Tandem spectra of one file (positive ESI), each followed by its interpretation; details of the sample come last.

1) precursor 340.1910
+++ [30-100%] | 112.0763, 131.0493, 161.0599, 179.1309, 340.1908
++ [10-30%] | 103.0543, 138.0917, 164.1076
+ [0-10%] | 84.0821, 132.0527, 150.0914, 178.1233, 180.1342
Composition C21H26NO3+; not identified further. Retention 7.0 min.
Assigned peaks: 103.0543 C8H7+; 112.0763 C6H10NO+; 131.0493 C9H7O+; 138.0917 C8H12NO+; 150.0914 C9H12NO+; 161.0599 C10H9O2+; 164.1076 C10H14NO+; 178.1233 C11H16NO+; 179.1309 C11H17NO+•; 340.1908 C21H26NO3+ (precursor)

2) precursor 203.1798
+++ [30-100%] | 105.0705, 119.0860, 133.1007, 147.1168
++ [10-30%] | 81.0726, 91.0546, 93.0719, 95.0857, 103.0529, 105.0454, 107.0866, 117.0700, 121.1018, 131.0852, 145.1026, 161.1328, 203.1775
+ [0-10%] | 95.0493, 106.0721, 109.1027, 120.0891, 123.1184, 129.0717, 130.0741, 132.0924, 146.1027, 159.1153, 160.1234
Composition C15H23+; not identified further. Retention 7.0 min.
Assigned peaks: 91.0546 C7H7+; 95.0857 C7H11+; 105.0705 C8H9+ (C7H14 lost); 107.0866 C8H11+ (C7H12 lost); 117.0700 C9H9+ (C6H14 lost); 119.0860 C9H11+ (C6H12 lost); 121.1018 C9H13+ (C6H10 lost); 131.0852 C10H11+ (C5H12 lost); 133.1007 C10H13+ (C5H10 lost); 147.1168 C11H15+ (C4H8 lost); 161.1328 C12H17+ (C3H6 lost); 203.1775 C15H23+ (precursor)

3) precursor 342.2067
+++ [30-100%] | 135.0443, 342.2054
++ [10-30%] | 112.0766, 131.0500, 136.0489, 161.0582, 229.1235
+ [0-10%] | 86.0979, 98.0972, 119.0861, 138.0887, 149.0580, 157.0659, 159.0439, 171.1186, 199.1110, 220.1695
Pipernonaline, C21H27NO3, [M+H]+, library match (level 2). SMILES O1COc2cc(C=CCCCCC=CC(=O)N3CCCCC3)ccc21. Retention 7.2 min.
Assigned peaks: 98.0972 C6H12N+; 112.0766 C6H10NO+ (piece *C(=O)N1CCCCC1); 131.0500 C9H7O+; 135.0443 C8H7O2+; 157.0659 C11H9O+; 159.0439 C10H7O2+; 220.1695 C14H22NO+ (piece *C=CCCCCC=CC(=O)N1CCCCC1); 229.1235 C15H17O2+ (piece *C=CCCCCC=Cc1ccc2c(c1)OCO2); 342.2054 C21H28NO3+ (precursor)

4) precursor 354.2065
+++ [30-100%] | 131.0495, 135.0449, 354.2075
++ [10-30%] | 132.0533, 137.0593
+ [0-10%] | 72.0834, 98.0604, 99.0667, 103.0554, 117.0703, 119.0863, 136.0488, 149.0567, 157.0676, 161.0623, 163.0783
Composition C22H28NO3+; not identified further. Retention 7.3 min.
Assigned peaks: 98.0604 C5H8NO+; 103.0554 C8H7+; 117.0703 C9H9+; 119.0863 C9H11+; 131.0495 C9H7O+; 135.0449 C8H7O2+; 137.0593 C8H9O2+; 354.2075 C22H28NO3+ (precursor)

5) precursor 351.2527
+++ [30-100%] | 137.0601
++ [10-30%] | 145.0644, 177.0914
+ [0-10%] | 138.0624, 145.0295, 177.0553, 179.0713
[M+H]+ of C21H34O4. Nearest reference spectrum 10-Gingerol, CCCCCCCCCC(O)CC(=O)CCc1ccc(O)c(OC)c1; the fit is partial, so an isomer is as likely. Chain isomers are possible. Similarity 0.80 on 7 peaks. Retention 7.3 min.
Assigned peaks: 137.0601 C8H9O2+; 145.0295 C9H5O2+; 145.0644 C10H9O+; 177.0914 C11H13O2+

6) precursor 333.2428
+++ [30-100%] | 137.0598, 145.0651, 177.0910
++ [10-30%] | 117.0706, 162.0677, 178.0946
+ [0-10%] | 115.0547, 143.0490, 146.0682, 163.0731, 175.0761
[M+H-H2O]+ of 10-Gingerol (C21H34O4); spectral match. CCCCCCCCCC(O)CC(=O)CCc1ccc(O)c(OC)c1 Branching and double-bond position are not determined by this spectrum. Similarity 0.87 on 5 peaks. Retention 7.3 min.
Assigned peaks: 117.0706 C9H9+; 137.0598 C8H9O2+; 145.0651 C10H9O+; 162.0677 C10H10O2+•; 177.0910 C11H13O2+

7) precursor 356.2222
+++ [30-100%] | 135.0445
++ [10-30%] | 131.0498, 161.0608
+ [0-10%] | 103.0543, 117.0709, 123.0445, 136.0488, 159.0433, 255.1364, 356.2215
Composition C22H30NO3+; not identified further. Retention 7.4 min.
Assigned peaks: 103.0543 C8H7+; 117.0709 C9H9+; 123.0445 C7H7O2+; 131.0498 C9H7O+; 135.0445 C8H7O2+; 161.0608 C10H9O2+; 356.2215 C22H30NO3+ (precursor)

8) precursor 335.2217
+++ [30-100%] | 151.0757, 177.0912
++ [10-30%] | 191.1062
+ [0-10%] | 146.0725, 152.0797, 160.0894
Composition C20H31O4+; not identified further. Retention 7.5 min.
Assigned peaks: 151.0757 C9H11O2+; 177.0912 C11H13O2+; 191.1062 C12H15O2+

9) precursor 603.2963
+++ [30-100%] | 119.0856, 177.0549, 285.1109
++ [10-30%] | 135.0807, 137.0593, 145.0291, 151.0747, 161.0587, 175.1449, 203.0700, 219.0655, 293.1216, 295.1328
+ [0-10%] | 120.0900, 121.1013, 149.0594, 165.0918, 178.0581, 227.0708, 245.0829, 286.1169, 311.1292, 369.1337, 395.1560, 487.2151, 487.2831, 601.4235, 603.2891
Ion C36H43O8+, likely [M+H]+ of C36H42O8; structure open. Likely class: Diarylheptanoids. Retention 7.7 min.
Structure candidates for C36H42O8 [M+H]+, most likely first: 0.25 Bisabolocurcumin Ether, COc1cc(C=CC(=O)C=C(O)C=Cc2ccc(OC3C=C(C)C(O)CC3C(C)CC(=O)C=C(C)C)c(OC)c2)ccc1O; 0.12 Terpecurcumin d, COc1cc(C=CC(=O)C=C(O)C=Cc2ccc(OC3CC(C(C)CC(=O)C=C(C)C)C=CC3(C)O)c(OC)c2)ccc1O; 0.06 Terpecurcumin f, COc1cc(C=CC(=O)C=C(O)C=Cc2ccc(OC3(C)C=CC(C(C)CC(=O)C=C(C)C)CC3O)c(OC)c2)ccc1O; 0.57 none of these
Assigned peaks: 119.0856 C9H11+; 121.1013 C9H13+; 135.0807 C9H11O+; 137.0593 C8H9O2+; 145.0291 C9H5O2+; 149.0594 C9H9O2+; 165.0918 C10H13O2+; 177.0549 C10H9O3+; 203.0700 C12H11O3+; 219.0655 C12H11O4+; 227.0708 C14H11O3+; 295.1328 C19H19O3+; 311.1292 C19H19O4+; 369.1337 C21H21O6+

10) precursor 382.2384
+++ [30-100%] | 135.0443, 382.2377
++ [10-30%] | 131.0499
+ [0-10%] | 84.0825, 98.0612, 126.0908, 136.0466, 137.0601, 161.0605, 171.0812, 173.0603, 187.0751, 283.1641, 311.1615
Composition C24H32NO3+; not identified further. Retention 7.9 min.
Assigned peaks: 98.0612 C5H8NO+; 126.0908 C7H12NO+; 131.0499 C9H7O+; 135.0443 C8H7O2+; 137.0601 C8H9O2+; 161.0605 C10H9O2+; 171.0812 C12H11O+; 173.0603 C11H9O2+; 187.0751 C12H11O2+; 382.2377 C24H32NO3+ (precursor)

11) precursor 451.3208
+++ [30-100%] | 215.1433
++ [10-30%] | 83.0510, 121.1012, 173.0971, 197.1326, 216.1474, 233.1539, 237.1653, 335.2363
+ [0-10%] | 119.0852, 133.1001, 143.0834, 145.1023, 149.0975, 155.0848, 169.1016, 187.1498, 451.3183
Composition C30H43O3+; not identified further. Retention 8.5 min.
Assigned peaks: 119.0852 C9H11+; 121.1012 C9H13+; 145.1023 C11H13+; 169.1016 C13H13+; 173.0971 C12H13O+; 197.1326 C15H17+; 215.1433 C15H19O+; 233.1539 C15H21O2+; 451.3183 C30H43O3+ (precursor)

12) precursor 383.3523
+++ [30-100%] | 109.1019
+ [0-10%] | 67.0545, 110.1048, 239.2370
Ion C24H47O3+, likely [M+H]+ of C24H46O3; structure open. Retention 9.2 min.
Assigned peaks: 67.0545 C5H7+; 109.1019 C8H13+; 239.2370 C16H31O+

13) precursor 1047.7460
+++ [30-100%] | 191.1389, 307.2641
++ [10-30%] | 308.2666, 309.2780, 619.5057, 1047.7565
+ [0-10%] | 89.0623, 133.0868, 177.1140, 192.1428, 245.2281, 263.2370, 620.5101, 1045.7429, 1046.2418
Unassigned. Retention 10.1 min.

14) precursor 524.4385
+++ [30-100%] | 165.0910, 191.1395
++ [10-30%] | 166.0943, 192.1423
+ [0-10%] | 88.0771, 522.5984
Unassigned. Retention 10.3 min.

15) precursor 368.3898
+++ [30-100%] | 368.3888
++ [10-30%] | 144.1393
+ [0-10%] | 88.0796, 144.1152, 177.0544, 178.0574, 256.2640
Composition C24H50NO+; not identified further. Retention 10.3 min.
Assigned peaks: 144.1393 C8H18NO+; 256.2640 C16H34NO+; 368.3888 C24H50NO+ (precursor)

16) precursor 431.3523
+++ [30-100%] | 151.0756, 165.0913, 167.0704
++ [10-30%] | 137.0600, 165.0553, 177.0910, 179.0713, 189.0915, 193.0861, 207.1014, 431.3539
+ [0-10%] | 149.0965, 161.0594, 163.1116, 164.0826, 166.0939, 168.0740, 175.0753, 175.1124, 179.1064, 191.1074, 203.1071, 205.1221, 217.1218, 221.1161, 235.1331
Best ion formula, uncertain: C28H47O3+. Retention 10.6 min.
Assigned peaks: 137.0600 C8H9O2+; 149.0965 C10H13O+; 151.0756 C9H11O2+; 161.0594 C10H9O2+; 163.1116 C11H15O+; 165.0553 C9H9O3+; 165.0913 C10H13O2+; 167.0704 C9H11O3+; 175.0753 C11H11O2+; 175.1124 C12H15O+; 177.0910 C11H13O2+; 179.0713 C10H11O3+; 179.1064 C11H15O2+; 189.0915 C12H13O2+; 191.1074 C12H15O2+; 193.0861 C11H13O3+; 203.1071 C13H15O2+; 205.1221 C13H17O2+; 207.1014 C12H15O3+; 217.1218 C14H17O2+; 235.1331 C14H19O3+; 431.3539 C28H47O3+ (precursor)

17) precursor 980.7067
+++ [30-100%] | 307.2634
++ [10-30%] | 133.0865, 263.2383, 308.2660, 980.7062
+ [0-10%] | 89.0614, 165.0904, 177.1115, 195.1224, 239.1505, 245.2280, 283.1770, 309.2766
Unassigned. Retention 10.9 min.

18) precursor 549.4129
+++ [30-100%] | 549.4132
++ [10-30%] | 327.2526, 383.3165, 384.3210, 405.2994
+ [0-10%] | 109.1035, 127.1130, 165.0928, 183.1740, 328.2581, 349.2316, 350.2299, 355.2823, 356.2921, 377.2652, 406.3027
Ion C31H58NaO6+, likely [M+Na]+ of C31H58O6; structure open. Retention 11.2 min.
Assigned peaks: 183.1740 C12H23O+; 327.2526 C19H35O4+; 355.2823 C19H40NaO4+; 383.3165 C23H43O4+; 405.2994 C23H42NaO4+; 549.4132 C31H58NaO6+ (precursor)

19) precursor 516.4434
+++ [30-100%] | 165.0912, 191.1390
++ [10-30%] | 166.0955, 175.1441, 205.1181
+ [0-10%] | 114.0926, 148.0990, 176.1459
Not annotated. Retention 11.3 min.

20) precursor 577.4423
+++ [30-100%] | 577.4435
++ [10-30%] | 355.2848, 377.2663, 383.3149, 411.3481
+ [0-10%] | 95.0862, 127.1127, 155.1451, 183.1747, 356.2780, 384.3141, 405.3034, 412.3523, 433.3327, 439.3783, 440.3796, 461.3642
Ion C33H62NaO6+, likely [M+Na]+ of C33H62O6; structure open. Retention 11.7 min.
Assigned peaks: 95.0862 C7H11+; 127.1127 C8H15O+; 183.1747 C12H23O+; 355.2848 C21H39O4+; 377.2663 C21H38NaO4+; 411.3481 C25H47O4+; 577.4435 C33H62NaO6+ (precursor)

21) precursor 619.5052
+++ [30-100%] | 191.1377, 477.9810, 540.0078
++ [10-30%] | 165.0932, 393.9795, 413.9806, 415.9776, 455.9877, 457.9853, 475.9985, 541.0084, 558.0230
Unassigned. Retention 12.0 min.

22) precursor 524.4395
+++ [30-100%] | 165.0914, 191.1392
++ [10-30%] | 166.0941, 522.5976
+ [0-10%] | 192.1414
No confident match or formula. Retention 12.9 min.

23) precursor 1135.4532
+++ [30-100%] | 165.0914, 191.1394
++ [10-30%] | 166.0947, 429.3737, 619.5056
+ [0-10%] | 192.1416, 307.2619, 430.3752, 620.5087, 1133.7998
No confident match or formula. Retention 13.1 min.

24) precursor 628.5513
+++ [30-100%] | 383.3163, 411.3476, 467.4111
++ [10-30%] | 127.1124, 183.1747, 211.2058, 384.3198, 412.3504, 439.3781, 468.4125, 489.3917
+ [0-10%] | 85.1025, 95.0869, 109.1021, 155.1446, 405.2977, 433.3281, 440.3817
Lipid: TG 34:0 (C37H70O6, [M+NH4]+). Retention 13.1 min.
Assigned peaks: 109.1021 C8H13+; 127.1124 C8H15O+; 183.1747 C12H23O+; 211.2058 C14H27O+; 383.3163 C23H43O4+; 411.3476 C25H47O4+; 439.3781 C27H51O4+; 467.4111 C29H55O4+

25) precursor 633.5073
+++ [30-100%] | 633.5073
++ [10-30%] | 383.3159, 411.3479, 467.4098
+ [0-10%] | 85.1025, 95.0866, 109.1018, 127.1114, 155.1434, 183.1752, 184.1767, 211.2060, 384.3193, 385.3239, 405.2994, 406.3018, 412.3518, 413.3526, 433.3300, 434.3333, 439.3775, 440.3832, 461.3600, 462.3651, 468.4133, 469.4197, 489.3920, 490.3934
Ion C37H70NaO6+, likely [M+Na]+ of C37H70O6; structure open. Retention 13.1 min.
Assigned peaks: 95.0866 C7H11+; 109.1018 C8H13+; 127.1114 C8H15O+; 155.1434 C10H19O+; 183.1752 C12H23O+; 211.2060 C14H27O+; 383.3159 C23H43O4+; 405.2994 C23H42NaO4+; 411.3479 C25H47O4+; 433.3300 C25H46NaO4+; 461.3600 C27H50NaO4+; 489.3920 C29H54NaO4+; 633.5073 C37H70NaO6+ (precursor)

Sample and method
Source given for the study: food metagenome
Acquired on: maXis
Extract: ethanol-water (9:1)
Material: Juice_with_coconut
Setting: liquid
Method: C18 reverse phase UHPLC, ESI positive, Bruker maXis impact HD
Food category: food_source_plant
Dataset: GFOP - Food - Beverage - Data set 1
Keywords: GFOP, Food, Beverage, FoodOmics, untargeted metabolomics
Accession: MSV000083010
